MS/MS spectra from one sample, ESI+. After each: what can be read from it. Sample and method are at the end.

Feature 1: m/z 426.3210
(81.070,99) "C6H9+"
(95.086,87) "C7H11+"
(105.070,108) "C8H9+"
(107.086,104) "C8H11+"
(119.086,95) "C9H11+"
(145.101,112) "C11H13+"
(159.117,96) "C12H15+"
(213.164,91) "C16H21+"
(355.263,999) "C24H35O2+ (loss of H9NO3)"
(373.274,473) "C24H37O3+ (loss of 2 H2O + NH3)"
-> cholic acid, C24H40O5, [M+NH4]+, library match (level 2). SMILES CC(CCC(=O)O)C1CCC2C3C(O)CC4CC(O)CCC4(C)C3CC(O)C12C Regioisomers cannot be ruled out by MS2. Compound class: Lipids and lipid-like molecules > Steroids and steroid derivatives. Retention time: 164 s.

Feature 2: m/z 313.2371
(55.055,227) "C4H7+"
(67.054,352) "C5H7+"
(71.086,345) "C5H11+"
(81.070,337) "C6H9+"
(93.070,265) "C7H9+"
(119.086,287) "C9H11+ (loss of C9H22O4)"
(133.101,516) "C10H13+ (loss of C8H20O4)"
(141.127,420) "C9H17O+ (loss of C9H16O3)"
(277.216,593) "C18H29O2+ (loss of 2 H2O)"
(295.227,999) "C18H31O3+ (loss of H2O)"
-> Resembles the [M+H]+ spectrum of FA 18:3;O (m/z 295.2268); the precursor differs by +H2O. 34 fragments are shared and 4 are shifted. That gives C18H33O4+. Likely change: water added: a hydrated form, or a less dehydrated ion of the same compound. The formula is firmer than the structure. Retention time: 164 s.

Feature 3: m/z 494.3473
(60.081,165) "C3H10N+"
(85.028,999) "C4H5O2+"
(123.044,613) "C7H7O2+"
(333.242,103) "C21H33O3+ (loss of C7H15NO3)"
(435.274,41) "C25H39O6+ (loss of C3H9N)"
(494.348,687) "precursor"
-> [M+H]+ of CAR 21:4;O2, C28H47NO6 (rule-based lipid annotation). Retention time: 164 s.

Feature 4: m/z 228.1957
(55.055,316) "C4H7+ (loss of C9H19NO2)"
(67.054,508) "C5H7+ (loss of C8H19NO2)"
(69.070,232) "C5H9+ (loss of C8H17NO2)"
(81.070,557) "C6H9+ (loss of C7H17NO2)"
(83.086,350) "C6H11+ (loss of C7H15NO2)"
(95.086,999) "C7H11+ (loss of C6H15NO2)"
(97.101,205) "C7H13+ (loss of C6H13NO2)"
(109.101,499) "C8H13+ (loss of C5H13NO2)"
(175.148,485) "C13H19+ (loss of 2 H2O + NH3)"
(193.159,304) "C13H21O+ (loss of H2O + NH3)"
-> The ion is C13H26NO2+. Retention time: 165 s.

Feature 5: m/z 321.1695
(81.070,304) "C6H9+"
(93.070,313) "C7H9+"
(95.086,350) "C7H11+"
(109.101,341) "C8H13+"
(165.055,440) "C9H9O3+ (loss of C9H16O2)"
(167.070,999) "C9H11O3+ (loss of C9H14O2)"
(205.086,758) "C12H13O3+ (loss of C6H12O2)"
(275.165,466) "C17H23O3+ (loss of CH2O2)"
(285.149,440) "C18H21O3+ (loss of 2 H2O)"
(303.159,890) "C18H23O4+ (loss of H2O)"
-> The ion is C18H25O5+. Retention time: 165 s.

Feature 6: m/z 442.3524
(55.055,52) "C4H7+"
(60.081,139) "C3H10N+"
(69.070,68) "C5H9+"
(81.070,49) "C6H9+"
(85.028,999) "C4H5O2+"
(95.086,43) "C7H11+"
(442.353,639) "precursor"
-> CAR 18:1;O, C25H47NO5, [M+H]+; acylcarnitine by its class-specific fragments. Only the carbons, unsaturation and extra oxygens of the chain are known. Retention time: 165 s.

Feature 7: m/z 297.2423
(55.055,329) "C4H7+"
(67.054,702) "C5H7+"
(69.070,353) "C5H9+"
(79.054,266) "C6H7+"
(81.070,999) "C6H9+"
(93.070,378) "C7H9+"
(95.086,875) "C7H11+"
(109.101,388) "C8H13+ (loss of C10H20O3)"
(121.101,303) "C9H13+ (loss of C9H20O3)"
(279.232,781) "C18H31O2+ (loss of H2O)"
-> The ion is C18H33O3+. Retention time: 165 s.

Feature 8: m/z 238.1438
(109.065,116) "C7H9O+ (loss of C6H11NO2)"
(136.112,150) "C9H14N+ (loss of C4H6O3)"
(137.096,46) "C9H13O+ (loss of C4H7NO2)"
(178.123,999) "C11H16NO+ (loss of C2H4O2)"
(238.144,831) "precursor"
-> C13H20NO3+; most likely C13H19NO3 as [M+H]+. No structure assigned. Likely class: Azoles. Retention time: 166 s.

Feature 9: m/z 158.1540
(56.050,41) "C3H6N+ (loss of C6H14O)"
(57.070,142) "C4H9+ (loss of C5H11NO)"
(70.065,95) "C4H8N+ (loss of C5H12O)"
(84.081,44) "C5H10N+ (loss of C4H10O)"
(86.096,38) "C5H12N+ (loss of C4H8O)"
(98.060,41)
(102.091,417) "C5H12NO+ (loss of C4H8)"
(112.076,160)
(112.112,144) "C7H14N+ (loss of C2H6O)"
(158.154,999) "precursor"
-> C9H20NO+; most likely C9H19NO as [M+H]+. No structure assigned. Retention time: 166 s.
Chance of each structure for C9H19NO [M+H]+: N,N-dibutylformamide, CCCCN(C=O)CCCC, p=12%; N-(2-methylpropyl)pentanamide, CCCCC(=O)NCC(C)C, p=4%; something else, p=84%

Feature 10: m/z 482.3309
(75.026,999) "C3H7S+"
(81.070,107) "C6H9+"
(105.070,118) "C8H9+"
(126.022,107) "C2H8NO3S+"
(209.132,137) "C16H17+"
(319.242,115) "C24H31+ (loss of C3H17NO4S)"
(337.252,225) "C24H33O+ (loss of C3H15NO3S)"
(428.298,718) "C27H42NOS+ (loss of 3 H2O)"
(446.308,165) "C27H44NO2S+ (loss of 2 H2O)"
(464.267,144)
-> C27H48NO4S+; most likely C27H47NO4S as [M+H]+. No structure assigned. Likely class: Steroids and steroid derivatives. Retention time: 166 s.
Chance of each structure for C27H47NO4S [M+H]+: CSCCNC(=O)CCC(C)C1CCC2C3C(O)CC4CC(O)CCC4(C)C3CC(O)C12C, p=45%; CSCCNC(=O)CCC(C)C1CCC2C3C(O)C(O)C4CC(O)CCC4(C)C3CCC12C, p=14%; CSCCNC(=O)CCC(C)C1C(O)CC2C3C(O)CC4CC(O)CCC4(C)C3CCC21C (in silico), p=3%; something else, p=38%

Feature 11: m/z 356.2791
(60.045,204) "C2H6NO+"
(67.054,165) "C5H7+"
(69.070,51) "C5H9+"
(81.070,227) "C6H9+"
(93.070,55) "C7H9+"
(95.086,200) "C7H11+"
(109.101,90) "C8H13+"
(296.258,61) "C18H34NO2+ (loss of C2H4O2)"
(314.269,89) "C18H36NO3+ (loss of C2H2O)"
(356.280,999) "precursor"
-> The ion is C20H38NO4+. Retention time: 169 s.

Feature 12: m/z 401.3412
(81.070,403) "C6H9+"
(93.070,278) "C7H9+"
(95.086,413) "C7H11+"
(107.086,351) "C8H11+"
(109.101,368) "C8H13+"
(121.101,311) "C9H13+"
(127.112,278) "C8H15O+"
(135.117,281) "C10H15+"
(365.320,390) "C27H41+ (loss of 2 H2O)"
(383.331,999) "C27H43O+ (loss of H2O)"
-> The ion is C27H45O2+. Likely class: Steroids and steroid derivatives. Retention time: 169 s.
Chance of each structure: CC(C)C(=O)CCC(C)C1CCC2C3=CCC4CC(O)CCC4(C)C3CCC21C as [M+H]+, p=8%; CC(CCC1OC1(C)C)C1CCC2C3=C(CCC21C)C1(C)CCC(O)CC1CC3 as [M+H]+, p=6%; CC(C)C(=O)CCC(C)C1CCC2C3CCC4CCCC(O)(O)C4(C)C3CCC12C as [M+H-H2O]+, p=5%; CC(C)C(=O)CCC(C)C1CCC2C3CCC4CC(O)(O)CCC4(C)C3CCC12C as [M+H-H2O]+, p=4%; CC(C)C(=O)CCC(C)C1CCC2C3CC=C4CCCC(O)C4(C)C3CCC12C as [M+H]+, p=4%; something else, p=73%

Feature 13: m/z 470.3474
(60.081,185) "C3H10N+"
(67.054,107) "C5H7+"
(81.070,119) "C6H9+"
(85.028,999) "C4H5O2+"
(93.070,98) "C7H9+"
(95.086,96) "C7H11+"
(121.101,115) "C9H13+"
(135.117,80) "C10H15+"
(277.216,76) "C18H29O2+ (loss of C8H19NO4)"
(470.347,836) "precursor"
-> CAR 19:2;O2, C26H47NO6, [M+H]+; acylcarnitine by its class-specific fragments. Only the carbons, unsaturation and extra oxygens of the chain are known. Retention time: 170 s.

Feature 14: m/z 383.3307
(81.070,478) "C6H9+"
(93.070,287) "C7H9+"
(95.086,459) "C7H11+"
(105.070,280) "C8H9+"
(107.086,322) "C8H11+"
(109.101,345) "C8H13+"
(121.101,302) "C9H13+"
(135.117,264) "C10H15+"
(365.320,391) "C27H41+ (loss of H2O)"
(383.332,999) "precursor"
-> The ion is C27H43O+. Likely class: Steroids and steroid derivatives. Retention time: 171 s.

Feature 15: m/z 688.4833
(59.049,999) "C3H7O+"
(103.075,110) "C5H11O2+"
(117.091,71) "C6H13O2+"
(131.070,707) "C6H11O3+"
(189.112,44) "C9H17O4+"
-> C33H70NO13+; most likely C33H66O13 as [M+NH4]+. No structure assigned. Likely class: Organooxygen compounds. Retention time: 172 s.
Chance of each structure for C33H66O13 [M+NH4]+: CC(O)COC(C)COC(C)COC(C)COC(C)COC(C)COC(C)COC(C)COC(C)COC(C)COC(C)C(=O)O (in silico), p=10%; CC(O)COC(C)COC(C)COC(C)COC(C)COC(C)COC(C)COC(C)COC(C)COC(C)COCCC(=O)O, p=8%; something else, p=82%

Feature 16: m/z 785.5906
(81.070,143) "C6H9+"
(93.070,95) "C7H9+"
(95.085,129) "C7H11+"
(107.085,109) "C8H11+"
(121.101,90) "C9H13+"
(133.101,82) "C10H13+"
(135.117,102) "C10H15+"
(147.117,84) "C11H15+"
(339.268,126) "C24H35O+"
(357.278,999) "C24H37O2+"
-> The ion is C48H81O8+. Likely class: Steroids and steroid derivatives. Retention time: 172 s.
Chance of each structure for C24H40O4 [2M+H]+: Deoxycholic acid, CC(CCC(=O)O)C1CCC2C3CCC4CC(O)CCC4(C)C3CC(O)C12C, p=30%; ChenoDeoxyCholic acid, CC(CCC(=O)O)C1CCC2C3C(O)CC4CC(O)CCC4(C)C3CCC12C, p=4%; something else, p=66%

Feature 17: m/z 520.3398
(60.081,126) "C3H10N+"
(71.073,49)
(86.096,455) "C5H12N+"
(104.107,550) "C5H14NO+"
(125.000,277) "C2H6O4P+"
(184.073,999) "C5H15NO4P+"
(520.339,141) "precursor"
-> Level 3: LPC 18:2 | C26H50NO7P | [M+H]+. The chain is known only by its carbons and double bonds. Retention time: 173 s.

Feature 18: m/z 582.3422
(146.060,999) "C9H8NO+"
(174.055,175) "C10H8NO2+"
(192.066,479) "C10H10NO3+"
(355.263,159) "C24H35O2+"
-> C34H48NO7+; most likely C34H47NO7 as [M+H]+. No structure assigned. Likely class: Steroids and steroid derivatives. Retention time: 173 s.
Chance of each structure for C34H47NO7 [M+H]+: CC(CCC(=O)O)C1CCC2C3C(O)CC4CC(OC(=O)CC5C(=O)Nc6ccccc65)CCC4(C)C3CC(O)C12C (in silico), p=17%; something else, p=83%

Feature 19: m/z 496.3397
(60.081,164) "C3H10N+"
(71.073,58)
(86.096,540) "C5H12N+"
(104.107,882) "C5H14NO+"
(125.000,301) "C2H6O4P+"
(184.073,999) "C5H15NO4P+"
(478.329,54) "C24H49NO6P+ (loss of H2O)"
(496.340,238) "precursor"
-> LPC 16:0, C24H50NO7P, [M+H]+; lysophosphatidylcholine by its class-specific fragments. Branching and the place of the chain on the backbone are not determined. Retention time: 175 s.

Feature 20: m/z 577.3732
(69.070,157) "C5H9+"
(81.070,179) "C6H9+"
(95.013,219) "C5H3O2+"
(95.086,177) "C7H11+"
(97.065,684) "C6H9O+"
(109.065,671) "C7H9O+"
(141.018,946) "C6H5O4+"
(257.190,211) "C18H25O+"
(383.331,999) "C27H43O+ (loss of C6H10O7)"
(401.341,517) "C27H45O2+ (loss of C6H8O6)"
-> C33H53O8+; most likely C33H52O8 as [M+H]+. No structure assigned. Likely class: Steroids and steroid derivatives. Retention time: 176 s.

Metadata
Source: Mus musculus
Mass spectrometer: Q Exactive
Study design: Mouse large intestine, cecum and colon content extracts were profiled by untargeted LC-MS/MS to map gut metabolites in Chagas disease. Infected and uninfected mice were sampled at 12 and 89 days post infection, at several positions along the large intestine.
Material: colon contents
Method: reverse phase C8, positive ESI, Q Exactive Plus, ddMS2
Time: 12 days post infection
Treatment: uninfected control
Study: Mice GIMap Large-Intestine Positive
